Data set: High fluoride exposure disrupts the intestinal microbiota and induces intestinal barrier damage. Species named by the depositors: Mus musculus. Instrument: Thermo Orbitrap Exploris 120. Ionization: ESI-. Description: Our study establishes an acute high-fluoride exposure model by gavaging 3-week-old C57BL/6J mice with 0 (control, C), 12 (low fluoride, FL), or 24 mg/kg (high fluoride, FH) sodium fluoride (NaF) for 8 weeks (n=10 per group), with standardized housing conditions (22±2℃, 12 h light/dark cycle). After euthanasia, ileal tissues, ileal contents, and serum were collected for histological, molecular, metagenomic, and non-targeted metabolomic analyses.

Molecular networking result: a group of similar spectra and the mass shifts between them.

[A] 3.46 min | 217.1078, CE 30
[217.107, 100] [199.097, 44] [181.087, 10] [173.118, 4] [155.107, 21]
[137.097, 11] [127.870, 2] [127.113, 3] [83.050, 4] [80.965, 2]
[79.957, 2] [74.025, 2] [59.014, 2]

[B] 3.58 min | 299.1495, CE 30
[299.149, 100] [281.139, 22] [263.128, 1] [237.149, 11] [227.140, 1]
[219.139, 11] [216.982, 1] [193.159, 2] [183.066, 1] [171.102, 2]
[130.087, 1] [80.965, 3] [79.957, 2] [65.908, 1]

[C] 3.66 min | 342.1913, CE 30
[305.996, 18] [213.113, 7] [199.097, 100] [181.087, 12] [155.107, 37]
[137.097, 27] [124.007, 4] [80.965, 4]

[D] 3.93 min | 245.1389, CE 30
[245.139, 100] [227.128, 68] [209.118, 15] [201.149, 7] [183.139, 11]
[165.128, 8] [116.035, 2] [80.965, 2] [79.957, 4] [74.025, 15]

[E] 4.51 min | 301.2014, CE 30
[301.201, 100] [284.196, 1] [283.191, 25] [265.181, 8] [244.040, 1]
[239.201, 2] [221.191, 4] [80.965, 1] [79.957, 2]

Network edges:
C = A +C7H11NO (125.084)
D = A +C2H4 (28.031)
E = A +C6H12 (84.094)
B = A +C5H6O (82.042)

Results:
C: Fragments: 213.113 C11H17O4-, 199.097 C10H15O4-, 181.087 C10H13O3-, 155.107 C9H15O2-, 137.097 C9H13O-. Lipid CAR 10:2;O2 (C17H29NO6, [M-H]-); chains and positions are not fixed.
A: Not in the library, but it fragments like 4-Oxododecanedioic acid (O=C(O)CCCCCCCC(=O)CCC(=O)O) offset by -26.0157 = -C2H2. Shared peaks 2, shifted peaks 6. Likely C10H18O5, observed as [M-H]-. The link is tentative.
D: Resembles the [M-H]- spectrum of a known compound (NC(CCCCCC(=O)O)CCCCC(=O)O, m/z 244.1554); the precursor differs by +O -HN. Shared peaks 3, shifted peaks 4. Ion C12H21O5-, neutral C12H22O5. Treat the relationship as a lead only.
E: Fragments: 283.191 C16H27O4-, 265.181 C16H25O3-, 239.201 C15H27O2-, 221.191 C15H25O-. C16H29O5-; most likely C16H30O5 as [M-H]-. No structure assigned. Class: Fatty Acyls.
B: Fragments: 281.139 C15H21O5-, 237.149 C14H21O3-, 219.139 C14H19O2-. C15H23O6-; most likely C15H24O6 as [M-H]-. No structure assigned.
